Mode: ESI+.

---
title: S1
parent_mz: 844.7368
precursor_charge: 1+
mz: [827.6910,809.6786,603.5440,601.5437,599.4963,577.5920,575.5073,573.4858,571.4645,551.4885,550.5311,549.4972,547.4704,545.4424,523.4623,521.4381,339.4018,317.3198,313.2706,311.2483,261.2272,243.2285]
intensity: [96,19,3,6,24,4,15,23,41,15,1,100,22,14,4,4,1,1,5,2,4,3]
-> Lipid: TG 50:4 (C53H94O6, [M+NH4]+). Observed at 26.9 min.
Peaks: m/z 573.4858 C37H65O4+; m/z 547.4704 C35H63O4+; m/z 545.4424 C34H59NO4+•

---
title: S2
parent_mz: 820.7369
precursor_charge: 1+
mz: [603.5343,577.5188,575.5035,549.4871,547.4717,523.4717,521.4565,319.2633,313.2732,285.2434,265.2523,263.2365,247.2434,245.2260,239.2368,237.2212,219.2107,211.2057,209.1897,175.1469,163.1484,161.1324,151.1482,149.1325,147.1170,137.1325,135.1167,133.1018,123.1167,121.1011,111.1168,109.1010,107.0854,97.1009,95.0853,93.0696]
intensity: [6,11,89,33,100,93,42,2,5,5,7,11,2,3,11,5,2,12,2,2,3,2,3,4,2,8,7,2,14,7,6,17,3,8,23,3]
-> Lipid: TG 48:2 (C51H94O6, [M+NH4]+). Observed at 27.1 min.
Peaks: m/z 603.5343 C39H71O4+; m/z 577.5188 C37H69O4+; m/z 575.5035 C37H67O4+; m/z 549.4871 C35H65O4+; m/z 547.4717 C35H63O4+; m/z 523.4717 C33H63O4+; m/z 521.4565 C33H61O4+; m/z 313.2732 C19H37O3+; m/z 285.2434 C17H33O3+; m/z 265.2523 C18H33O+; m/z 263.2365 C18H31O+; m/z 239.2368 C16H31O+; m/z 237.2212 C16H29O+; m/z 211.2057 C14H27O+; m/z 149.1325 C11H17+; m/z 137.1325 C10H17+; m/z 135.1167 C10H15+; m/z 123.1167 C9H15+; m/z 121.1011 C9H13+; m/z 111.1168 C8H15+; m/z 109.1010 C8H13+; m/z 97.1009 C7H13+; m/z 95.0853 C7H11+

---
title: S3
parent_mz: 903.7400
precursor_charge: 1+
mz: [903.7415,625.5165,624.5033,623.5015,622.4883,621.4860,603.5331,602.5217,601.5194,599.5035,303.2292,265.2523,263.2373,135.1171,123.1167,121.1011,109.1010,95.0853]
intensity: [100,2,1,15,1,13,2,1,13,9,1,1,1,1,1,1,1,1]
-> Likely formula C57H100O6 ([M+Na]+, ion C57H100NaO6+). Observed at 27.2 min.
Peaks: m/z 903.7415 C57H100NaO6+ precursor; m/z 601.5194 C39H69O4+; m/z 599.5035 C39H67O4+; m/z 303.2292 C18H32NaO2+; m/z 265.2523 C18H33O+; m/z 263.2373 C18H31O+; m/z 135.1171 C10H15+; m/z 121.1011 C9H13+; m/z 109.1010 C8H13+; m/z 95.0853 C7H11+

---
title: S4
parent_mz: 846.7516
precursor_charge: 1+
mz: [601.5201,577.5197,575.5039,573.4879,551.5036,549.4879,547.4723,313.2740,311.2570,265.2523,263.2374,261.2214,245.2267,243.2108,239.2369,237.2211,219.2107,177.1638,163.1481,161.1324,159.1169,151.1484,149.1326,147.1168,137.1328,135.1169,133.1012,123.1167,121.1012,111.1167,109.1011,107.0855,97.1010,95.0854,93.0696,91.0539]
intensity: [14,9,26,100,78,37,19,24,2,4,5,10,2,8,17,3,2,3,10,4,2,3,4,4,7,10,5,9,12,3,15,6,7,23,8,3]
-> [M+NH4]+ of TG 50:3, C53H96O6 (rule-based lipid annotation). Observed at 27.3 min.
Peaks: m/z 601.5201 C39H69O4+; m/z 577.5197 C37H69O4+; m/z 575.5039 C37H67O4+; m/z 573.4879 C37H65O4+; m/z 551.5036 C35H67O4+; m/z 549.4879 C35H65O4+; m/z 547.4723 C35H63O4+; m/z 313.2740 C19H37O3+; m/z 263.2374 C18H31O+; m/z 261.2214 C18H29O+; m/z 243.2108 C18H27+; m/z 239.2369 C16H31O+; m/z 163.1481 C12H19+; m/z 149.1326 C11H17+; m/z 137.1328 C10H17+; m/z 135.1169 C10H15+; m/z 133.1012 C10H13+; m/z 123.1167 C9H15+; m/z 121.1012 C9H13+; m/z 109.1011 C8H13+; m/z 107.0855 C8H11+; m/z 97.1010 C7H13+; m/z 95.0854 C7H11+; m/z 93.0696 C7H9+

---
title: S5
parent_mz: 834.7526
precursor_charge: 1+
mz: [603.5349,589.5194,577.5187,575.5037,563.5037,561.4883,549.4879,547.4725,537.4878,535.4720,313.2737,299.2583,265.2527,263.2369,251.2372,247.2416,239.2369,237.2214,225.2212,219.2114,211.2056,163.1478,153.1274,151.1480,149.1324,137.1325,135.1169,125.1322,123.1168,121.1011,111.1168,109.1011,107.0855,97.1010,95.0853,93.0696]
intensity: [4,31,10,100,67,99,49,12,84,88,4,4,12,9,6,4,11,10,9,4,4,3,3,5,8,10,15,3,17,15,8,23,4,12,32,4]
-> [M+NH4]+ of TG 49:2, C52H96O6 (rule-based lipid annotation). Observed at 27.4 min.
Peaks: m/z 589.5194 C38H69O4+; m/z 577.5187 C37H69O4+; m/z 575.5037 C37H67O4+; m/z 563.5037 C36H67O4+; m/z 561.4883 C36H65O4+; m/z 549.4879 C35H65O4+; m/z 547.4725 C35H63O4+; m/z 537.4878 C34H65O4+; m/z 535.4720 C34H63O4+; m/z 313.2737 C19H37O3+; m/z 299.2583 C18H35O3+; m/z 265.2527 C18H33O+; m/z 263.2369 C18H31O+; m/z 251.2372 C17H31O+; m/z 239.2369 C16H31O+; m/z 237.2214 C16H29O+; m/z 225.2212 C15H29O+; m/z 219.2114 C16H27+; m/z 151.1480 C11H19+; m/z 149.1324 C11H17+; m/z 137.1325 C10H17+; m/z 135.1169 C10H15+; m/z 123.1168 C9H15+; m/z 121.1011 C9H13+; m/z 111.1168 C8H15+; m/z 109.1011 C8H13+; m/z 107.0855 C8H11+; m/z 97.1010 C7H13+; m/z 95.0853 C7H11+; m/z 93.0696 C7H9+

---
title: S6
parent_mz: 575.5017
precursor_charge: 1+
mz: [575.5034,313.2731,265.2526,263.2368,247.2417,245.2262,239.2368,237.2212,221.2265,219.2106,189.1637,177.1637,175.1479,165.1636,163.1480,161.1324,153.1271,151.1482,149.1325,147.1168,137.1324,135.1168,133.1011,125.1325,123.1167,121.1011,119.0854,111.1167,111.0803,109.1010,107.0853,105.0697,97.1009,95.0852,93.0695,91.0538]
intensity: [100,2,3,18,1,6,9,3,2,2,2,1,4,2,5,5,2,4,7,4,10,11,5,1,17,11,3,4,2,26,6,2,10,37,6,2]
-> Ion formula C37H67O4+; adduct and structure open. Observed at 27.6 min.
Peaks: m/z 575.5034 C37H67O4+ precursor; m/z 313.2731 C19H37O3+; m/z 265.2526 C18H33O+; m/z 263.2368 C18H31O+; m/z 245.2262 C18H29+; m/z 239.2368 C16H31O+; m/z 237.2212 C16H29O+; m/z 221.2265 C16H29+; m/z 219.2106 C16H27+; m/z 189.1637 C14H21+; m/z 175.1479 C13H19+; m/z 165.1636 C12H21+; m/z 163.1480 C12H19+; m/z 161.1324 C12H17+; m/z 153.1271 C10H17O+; m/z 151.1482 C11H19+; m/z 149.1325 C11H17+; m/z 147.1168 C11H15+; m/z 137.1324 C10H17+; m/z 135.1168 C10H15+; m/z 133.1011 C10H13+; m/z 123.1167 C9H15+; m/z 121.1011 C9H13+; m/z 119.0854 C9H11+; m/z 111.1167 C8H15+; m/z 111.0803 C7H11O+; m/z 109.1010 C8H13+; m/z 107.0853 C8H11+; m/z 105.0697 C8H9+; m/z 97.1009 C7H13+; m/z 95.0852 C7H11+; m/z 93.0695 C7H9+; m/z 91.0538 C7H7+

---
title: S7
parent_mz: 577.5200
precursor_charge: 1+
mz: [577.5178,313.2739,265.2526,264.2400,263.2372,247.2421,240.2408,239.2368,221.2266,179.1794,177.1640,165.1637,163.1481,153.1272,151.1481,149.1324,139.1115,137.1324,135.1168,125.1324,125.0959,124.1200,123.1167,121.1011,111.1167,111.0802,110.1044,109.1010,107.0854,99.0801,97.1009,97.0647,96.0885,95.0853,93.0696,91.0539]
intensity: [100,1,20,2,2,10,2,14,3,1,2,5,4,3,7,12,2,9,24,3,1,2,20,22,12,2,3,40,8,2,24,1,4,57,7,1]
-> Ion formula C37H69O4+; adduct and structure open. Observed at 27.7 min.
Peaks: m/z 577.5178 C37H69O4+ precursor; m/z 265.2526 C18H33O+; m/z 247.2421 C18H31+; m/z 239.2368 C16H31O+; m/z 221.2266 C16H29+; m/z 165.1637 C12H21+; m/z 163.1481 C12H19+; m/z 153.1272 C10H17O+; m/z 151.1481 C11H19+; m/z 149.1324 C11H17+; m/z 137.1324 C10H17+; m/z 135.1168 C10H15+; m/z 125.1324 C9H17+; m/z 123.1167 C9H15+; m/z 121.1011 C9H13+; m/z 111.1167 C8H15+; m/z 111.0802 C7H11O+; m/z 109.1010 C8H13+; m/z 107.0854 C8H11+; m/z 97.1009 C7H13+; m/z 95.0853 C7H11+; m/z 93.0696 C7H9+

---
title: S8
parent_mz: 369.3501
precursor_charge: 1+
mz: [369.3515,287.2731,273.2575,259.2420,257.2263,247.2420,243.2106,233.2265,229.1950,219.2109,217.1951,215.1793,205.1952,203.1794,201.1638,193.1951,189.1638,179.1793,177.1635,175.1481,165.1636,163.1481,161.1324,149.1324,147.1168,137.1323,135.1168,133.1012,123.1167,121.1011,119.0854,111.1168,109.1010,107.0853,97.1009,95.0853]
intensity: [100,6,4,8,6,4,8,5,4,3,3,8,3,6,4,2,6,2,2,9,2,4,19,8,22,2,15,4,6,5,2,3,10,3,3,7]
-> Ion formula C27H45+; adduct and structure open. Observed at 27.8 min.
Peaks: m/z 369.3515 C27H45+ precursor; m/z 287.2731 C21H35+ (loss of C6H10); m/z 273.2575 C20H33+ (loss of C7H12); m/z 259.2420 C19H31+; m/z 257.2263 C19H29+; m/z 247.2420 C18H31+; m/z 243.2106 C18H27+; m/z 233.2265 C17H29+; m/z 229.1950 C17H25+; m/z 219.2109 C16H27+; m/z 217.1951 C16H25+; m/z 215.1793 C16H23+; m/z 205.1952 C15H25+; m/z 203.1794 C15H23+; m/z 201.1638 C15H21+; m/z 193.1951 C14H25+; m/z 189.1638 C14H21+; m/z 179.1793 C13H23+; m/z 177.1635 C13H21+; m/z 175.1481 C13H19+; m/z 165.1636 C12H21+; m/z 163.1481 C12H19+; m/z 161.1324 C12H17+; m/z 149.1324 C11H17+; m/z 147.1168 C11H15+; m/z 137.1323 C10H17+; m/z 135.1168 C10H15+; m/z 133.1012 C10H13+; m/z 123.1167 C9H15+; m/z 121.1011 C9H13+; m/z 119.0854 C9H11+; m/z 111.1168 C8H15+; m/z 109.1010 C8H13+; m/z 107.0853 C8H11+; m/z 97.1009 C7H13+; m/z 95.0853 C7H11+

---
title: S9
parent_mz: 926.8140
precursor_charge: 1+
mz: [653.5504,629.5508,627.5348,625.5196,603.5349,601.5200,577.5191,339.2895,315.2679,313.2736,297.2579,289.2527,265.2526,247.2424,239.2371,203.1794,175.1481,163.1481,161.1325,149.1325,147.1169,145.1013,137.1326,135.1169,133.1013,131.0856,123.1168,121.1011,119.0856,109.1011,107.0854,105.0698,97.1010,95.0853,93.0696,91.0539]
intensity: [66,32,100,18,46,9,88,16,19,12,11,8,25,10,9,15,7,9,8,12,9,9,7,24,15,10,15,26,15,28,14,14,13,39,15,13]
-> Level 3: TG 56:5 | C59H104O6 | [M+NH4]+. Observed at 27.8 min.
Peaks: m/z 653.5504 C43H73O4+; m/z 629.5508 C41H73O4+; m/z 627.5348 C41H71O4+; m/z 625.5196 C41H69O4+; m/z 603.5349 C39H71O4+; m/z 601.5200 C39H69O4+; m/z 577.5191 C37H69O4+; m/z 339.2895 C21H39O3+; m/z 315.2679 C22H35O+; m/z 313.2736 C19H37O3+; m/z 297.2579 C22H33+; m/z 289.2527 C20H33O+; m/z 265.2526 C18H33O+; m/z 247.2424 C18H31+; m/z 239.2371 C16H31O+; m/z 203.1794 C15H23+; m/z 175.1481 C13H19+; m/z 163.1481 C12H19+; m/z 161.1325 C12H17+; m/z 149.1325 C11H17+; m/z 147.1169 C11H15+; m/z 145.1013 C11H13+; m/z 137.1326 C10H17+; m/z 135.1169 C10H15+; m/z 133.1013 C10H13+; m/z 131.0856 C10H11+; m/z 123.1168 C9H15+; m/z 121.1011 C9H13+; m/z 119.0856 C9H11+; m/z 109.1011 C8H13+; m/z 107.0854 C8H11+; m/z 105.0698 C8H9+; m/z 97.1010 C7H13+; m/z 95.0853 C7H11+; m/z 93.0696 C7H9+; m/z 91.0539 C7H7+

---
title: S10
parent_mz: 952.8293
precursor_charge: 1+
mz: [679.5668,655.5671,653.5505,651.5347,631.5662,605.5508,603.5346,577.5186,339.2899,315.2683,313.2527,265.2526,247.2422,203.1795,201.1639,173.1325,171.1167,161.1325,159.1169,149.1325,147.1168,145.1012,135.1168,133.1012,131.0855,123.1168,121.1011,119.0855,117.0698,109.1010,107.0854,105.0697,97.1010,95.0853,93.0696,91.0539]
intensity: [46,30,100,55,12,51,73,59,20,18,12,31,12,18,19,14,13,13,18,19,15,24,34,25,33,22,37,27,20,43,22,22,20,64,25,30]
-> Lipid: TG 58:6 (C61H106O6, [M+NH4]+). Sum composition; the individual chains are not resolved. Observed at 27.9 min.
Peaks: m/z 679.5668 C45H75O4+; m/z 655.5671 C43H75O4+; m/z 653.5505 C43H73O4+; m/z 651.5347 C43H71O4+; m/z 631.5662 C41H75O4+; m/z 605.5508 C39H73O4+; m/z 603.5346 C39H71O4+; m/z 577.5186 C37H69O4+; m/z 339.2899 C21H39O3+; m/z 315.2683 C22H35O+; m/z 313.2527 C22H33O+; m/z 265.2526 C18H33O+; m/z 247.2422 C18H31+; m/z 203.1795 C15H23+; m/z 201.1639 C15H21+; m/z 173.1325 C13H17+; m/z 171.1167 C13H15+; m/z 161.1325 C12H17+; m/z 159.1169 C12H15+; m/z 149.1325 C11H17+; m/z 147.1168 C11H15+; m/z 145.1012 C11H13+; m/z 135.1168 C10H15+; m/z 133.1012 C10H13+; m/z 131.0855 C10H11+; m/z 123.1168 C9H15+; m/z 121.1011 C9H13+; m/z 119.0855 C9H11+; m/z 117.0698 C9H9+; m/z 109.1010 C8H13+; m/z 107.0854 C8H11+; m/z 105.0697 C8H9+; m/z 97.1010 C7H13+; m/z 95.0853 C7H11+; m/z 93.0696 C7H9+; m/z 91.0539 C7H7+

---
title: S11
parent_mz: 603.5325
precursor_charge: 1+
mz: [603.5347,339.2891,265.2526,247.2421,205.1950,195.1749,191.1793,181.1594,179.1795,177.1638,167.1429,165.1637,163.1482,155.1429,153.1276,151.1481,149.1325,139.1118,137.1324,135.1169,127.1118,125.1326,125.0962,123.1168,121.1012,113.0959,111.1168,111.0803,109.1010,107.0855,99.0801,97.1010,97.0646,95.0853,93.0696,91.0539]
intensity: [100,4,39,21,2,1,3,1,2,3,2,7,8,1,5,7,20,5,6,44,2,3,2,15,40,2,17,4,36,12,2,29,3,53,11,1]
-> Ion formula C39H71O4+; adduct and structure open. Observed at 28.0 min.
Peaks: m/z 603.5347 C39H71O4+ precursor; m/z 339.2891 C21H39O3+; m/z 265.2526 C18H33O+; m/z 247.2421 C18H31+; m/z 205.1950 C15H25+; m/z 191.1793 C14H23+; m/z 177.1638 C13H21+; m/z 167.1429 C11H19O+; m/z 165.1637 C12H21+; m/z 163.1482 C12H19+; m/z 153.1276 C10H17O+; m/z 151.1481 C11H19+; m/z 149.1325 C11H17+; m/z 139.1118 C9H15O+; m/z 137.1324 C10H17+; m/z 135.1169 C10H15+; m/z 127.1118 C8H15O+; m/z 125.1326 C9H17+; m/z 125.0962 C8H13O+; m/z 123.1168 C9H15+; m/z 121.1012 C9H13+; m/z 111.1168 C8H15+; m/z 111.0803 C7H11O+; m/z 109.1010 C8H13+; m/z 107.0855 C8H11+; m/z 97.1010 C7H13+; m/z 97.0646 C6H9O+; m/z 95.0853 C7H11+; m/z 93.0696 C7H9+

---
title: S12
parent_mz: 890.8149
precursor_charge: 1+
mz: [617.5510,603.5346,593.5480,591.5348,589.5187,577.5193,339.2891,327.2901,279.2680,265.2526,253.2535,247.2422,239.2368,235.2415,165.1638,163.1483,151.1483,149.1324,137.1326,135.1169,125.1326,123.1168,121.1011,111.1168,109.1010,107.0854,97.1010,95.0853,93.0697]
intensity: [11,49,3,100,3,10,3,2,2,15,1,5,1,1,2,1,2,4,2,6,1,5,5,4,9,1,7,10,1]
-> Lipid: TG 53:2 (C56H104O6, [M+NH4]+). Observed at 28.2 min.
Peaks: m/z 617.5510 C40H73O4+; m/z 603.5346 C39H71O4+; m/z 591.5348 C38H71O4+; m/z 577.5193 C37H69O4+; m/z 265.2526 C18H33O+; m/z 247.2422 C18H31+; m/z 135.1169 C10H15+; m/z 123.1168 C9H15+; m/z 121.1011 C9H13+; m/z 109.1010 C8H13+; m/z 97.1010 C7H13+; m/z 95.0853 C7H11+

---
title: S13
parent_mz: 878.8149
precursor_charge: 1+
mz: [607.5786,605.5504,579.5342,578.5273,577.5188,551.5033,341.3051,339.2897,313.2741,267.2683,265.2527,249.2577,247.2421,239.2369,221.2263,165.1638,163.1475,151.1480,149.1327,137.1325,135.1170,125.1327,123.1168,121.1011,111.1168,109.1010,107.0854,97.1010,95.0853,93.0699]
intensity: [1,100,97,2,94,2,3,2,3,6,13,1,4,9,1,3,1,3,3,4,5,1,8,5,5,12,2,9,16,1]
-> [M+NH4]+ of TG 52:1, C55H104O6 (rule-based lipid annotation). Sum composition; the individual chains are not resolved. Observed at 28.7 min.
Peaks: m/z 605.5504 C39H73O4+; m/z 579.5342 C37H71O4+; m/z 577.5188 C37H69O4+; m/z 267.2683 C18H35O+; m/z 265.2527 C18H33O+; m/z 247.2421 C18H31+; m/z 239.2369 C16H31O+; m/z 137.1325 C10H17+; m/z 135.1170 C10H15+; m/z 123.1168 C9H15+; m/z 121.1011 C9H13+; m/z 111.1168 C8H15+; m/z 109.1010 C8H13+; m/z 97.1010 C7H13+; m/z 95.0853 C7H11+

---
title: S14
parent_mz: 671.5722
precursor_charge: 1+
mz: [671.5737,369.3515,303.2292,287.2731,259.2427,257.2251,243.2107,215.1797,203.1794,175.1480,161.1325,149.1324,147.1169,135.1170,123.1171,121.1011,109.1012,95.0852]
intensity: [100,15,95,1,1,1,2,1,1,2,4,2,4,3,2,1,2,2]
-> Level 3: C45H76O2 | [M+Na]+ | CE 18:2 or isomer. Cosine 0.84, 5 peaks. Observed at 28.8 min.
Peaks: m/z 671.5737 C45H76NaO2+ precursor; m/z 369.3515 C27H45+; m/z 303.2292 C18H32NaO2+; m/z 259.2427 C19H31+; m/z 161.1325 C12H17+; m/z 121.1011 C9H13+

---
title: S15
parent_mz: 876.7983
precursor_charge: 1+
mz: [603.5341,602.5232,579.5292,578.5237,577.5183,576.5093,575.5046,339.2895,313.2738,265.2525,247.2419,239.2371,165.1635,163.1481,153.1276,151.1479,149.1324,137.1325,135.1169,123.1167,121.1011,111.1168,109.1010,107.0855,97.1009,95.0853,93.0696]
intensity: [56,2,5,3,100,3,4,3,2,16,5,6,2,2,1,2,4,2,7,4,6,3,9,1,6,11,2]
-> Lipid: TG 52:2 (C55H102O6, [M+NH4]+). Observed at 28.8 min.
Peaks: m/z 603.5341 C39H71O4+; m/z 577.5183 C37H69O4+; m/z 265.2525 C18H33O+; m/z 247.2419 C18H31+; m/z 239.2371 C16H31O+; m/z 135.1169 C10H15+; m/z 123.1167 C9H15+; m/z 121.1011 C9H13+; m/z 109.1010 C8H13+; m/z 97.1009 C7H13+; m/z 95.0853 C7H11+

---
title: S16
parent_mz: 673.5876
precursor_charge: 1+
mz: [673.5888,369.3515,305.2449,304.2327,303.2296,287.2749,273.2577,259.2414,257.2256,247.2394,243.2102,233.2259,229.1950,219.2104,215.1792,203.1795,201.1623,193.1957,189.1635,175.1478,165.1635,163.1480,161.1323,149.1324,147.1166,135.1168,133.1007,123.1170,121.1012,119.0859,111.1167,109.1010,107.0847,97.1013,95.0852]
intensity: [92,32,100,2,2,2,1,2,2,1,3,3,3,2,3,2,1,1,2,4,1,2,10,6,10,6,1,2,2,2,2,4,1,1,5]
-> Likely formula C45H78O2 ([M+Na]+, ion C45H78NaO2+). Observed at 29.1 min.
Peaks: m/z 673.5888 C45H78NaO2+ precursor; m/z 369.3515 C27H45+; m/z 305.2449 C18H34NaO2+; m/z 175.1478 C13H19+; m/z 161.1323 C12H17+; m/z 149.1324 C11H17+; m/z 147.1166 C11H15+; m/z 135.1168 C10H15+; m/z 95.0852 C7H11+

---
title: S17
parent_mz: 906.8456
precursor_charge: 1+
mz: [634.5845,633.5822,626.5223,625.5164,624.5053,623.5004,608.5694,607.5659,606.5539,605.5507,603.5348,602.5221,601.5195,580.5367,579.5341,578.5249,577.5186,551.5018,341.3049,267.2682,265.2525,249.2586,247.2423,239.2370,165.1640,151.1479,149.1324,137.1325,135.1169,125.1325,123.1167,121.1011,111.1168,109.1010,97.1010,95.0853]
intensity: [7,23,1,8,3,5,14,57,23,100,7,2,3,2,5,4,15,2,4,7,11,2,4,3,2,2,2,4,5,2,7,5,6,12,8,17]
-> [M+NH4]+ of TG 54:1, C57H108O6 (rule-based lipid annotation). Observed at 29.1 min.
Peaks: m/z 633.5822 C41H77O4+; m/z 607.5659 C39H75O4+; m/z 605.5507 C39H73O4+; m/z 579.5341 C37H71O4+; m/z 577.5186 C37H69O4+; m/z 341.3049 C21H41O3+; m/z 267.2682 C18H35O+; m/z 265.2525 C18H33O+; m/z 135.1169 C10H15+; m/z 123.1167 C9H15+; m/z 121.1011 C9H13+; m/z 111.1168 C8H15+; m/z 109.1010 C8H13+; m/z 97.1010 C7H13+; m/z 95.0853 C7H11+

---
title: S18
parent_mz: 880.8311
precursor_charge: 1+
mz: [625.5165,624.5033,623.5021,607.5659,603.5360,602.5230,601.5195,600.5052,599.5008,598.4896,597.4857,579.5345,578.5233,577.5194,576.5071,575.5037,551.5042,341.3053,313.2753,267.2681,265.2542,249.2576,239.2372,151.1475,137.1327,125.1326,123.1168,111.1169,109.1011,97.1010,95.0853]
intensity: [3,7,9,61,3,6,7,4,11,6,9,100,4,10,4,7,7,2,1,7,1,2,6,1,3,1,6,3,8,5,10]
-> Lipid: TG 52:0 (C55H106O6, [M+NH4]+). Observed at 29.2 min.
Peaks: m/z 607.5659 C39H75O4+; m/z 579.5345 C37H71O4+; m/z 551.5042 C35H67O4+; m/z 267.2681 C18H35O+; m/z 239.2372 C16H31O+; m/z 123.1168 C9H15+; m/z 109.1011 C8H13+; m/z 97.1010 C7H13+; m/z 95.0853 C7H11+

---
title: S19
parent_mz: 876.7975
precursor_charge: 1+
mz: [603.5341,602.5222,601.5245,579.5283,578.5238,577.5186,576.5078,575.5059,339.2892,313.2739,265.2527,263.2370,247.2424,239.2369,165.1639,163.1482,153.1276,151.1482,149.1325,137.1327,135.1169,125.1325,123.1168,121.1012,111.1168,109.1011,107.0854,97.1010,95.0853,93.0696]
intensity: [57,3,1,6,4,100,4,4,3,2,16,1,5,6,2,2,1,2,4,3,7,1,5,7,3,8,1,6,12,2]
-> Level 3: TG 52:2 | C55H102O6 | [M+NH4]+. Observed at 29.3 min.
Peaks: m/z 603.5341 C39H71O4+; m/z 577.5186 C37H69O4+; m/z 265.2527 C18H33O+; m/z 247.2424 C18H31+; m/z 239.2369 C16H31O+; m/z 149.1325 C11H17+; m/z 135.1169 C10H15+; m/z 123.1168 C9H15+; m/z 121.1012 C9H13+; m/z 109.1011 C8H13+; m/z 97.1010 C7H13+; m/z 95.0853 C7H11+

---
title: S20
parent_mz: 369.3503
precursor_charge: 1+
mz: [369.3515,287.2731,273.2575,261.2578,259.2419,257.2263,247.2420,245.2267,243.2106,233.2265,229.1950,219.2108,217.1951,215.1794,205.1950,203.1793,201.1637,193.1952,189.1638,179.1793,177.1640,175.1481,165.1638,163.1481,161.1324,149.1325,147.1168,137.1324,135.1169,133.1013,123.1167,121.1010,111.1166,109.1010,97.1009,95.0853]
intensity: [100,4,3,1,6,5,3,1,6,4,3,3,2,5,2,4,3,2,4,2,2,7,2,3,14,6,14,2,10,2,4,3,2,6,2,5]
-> Ion formula C27H45+; adduct and structure open. Observed at 29.7 min.
Peaks: m/z 369.3515 C27H45+ precursor; m/z 287.2731 C21H35+ (loss of C6H10); m/z 273.2575 C20H33+ (loss of C7H12); m/z 261.2578 C19H33+; m/z 259.2419 C19H31+; m/z 257.2263 C19H29+; m/z 247.2420 C18H31+; m/z 245.2267 C18H29+; m/z 243.2106 C18H27+; m/z 233.2265 C17H29+; m/z 229.1950 C17H25+; m/z 219.2108 C16H27+; m/z 217.1951 C16H25+; m/z 215.1794 C16H23+; m/z 205.1950 C15H25+; m/z 203.1793 C15H23+; m/z 201.1637 C15H21+; m/z 193.1952 C14H25+; m/z 189.1638 C14H21+; m/z 179.1793 C13H23+; m/z 177.1640 C13H21+; m/z 175.1481 C13H19+; m/z 165.1638 C12H21+; m/z 163.1481 C12H19+; m/z 161.1324 C12H17+; m/z 149.1325 C11H17+; m/z 147.1168 C11H15+; m/z 137.1324 C10H17+; m/z 135.1169 C10H15+; m/z 133.1013 C10H13+; m/z 123.1167 C9H15+; m/z 121.1010 C9H13+; m/z 111.1166 C8H15+; m/z 109.1010 C8H13+; m/z 97.1009 C7H13+; m/z 95.0853 C7H11+

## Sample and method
Sample origin: Homo sapiens
Acquired on: LTQ Velos ETD
Preparation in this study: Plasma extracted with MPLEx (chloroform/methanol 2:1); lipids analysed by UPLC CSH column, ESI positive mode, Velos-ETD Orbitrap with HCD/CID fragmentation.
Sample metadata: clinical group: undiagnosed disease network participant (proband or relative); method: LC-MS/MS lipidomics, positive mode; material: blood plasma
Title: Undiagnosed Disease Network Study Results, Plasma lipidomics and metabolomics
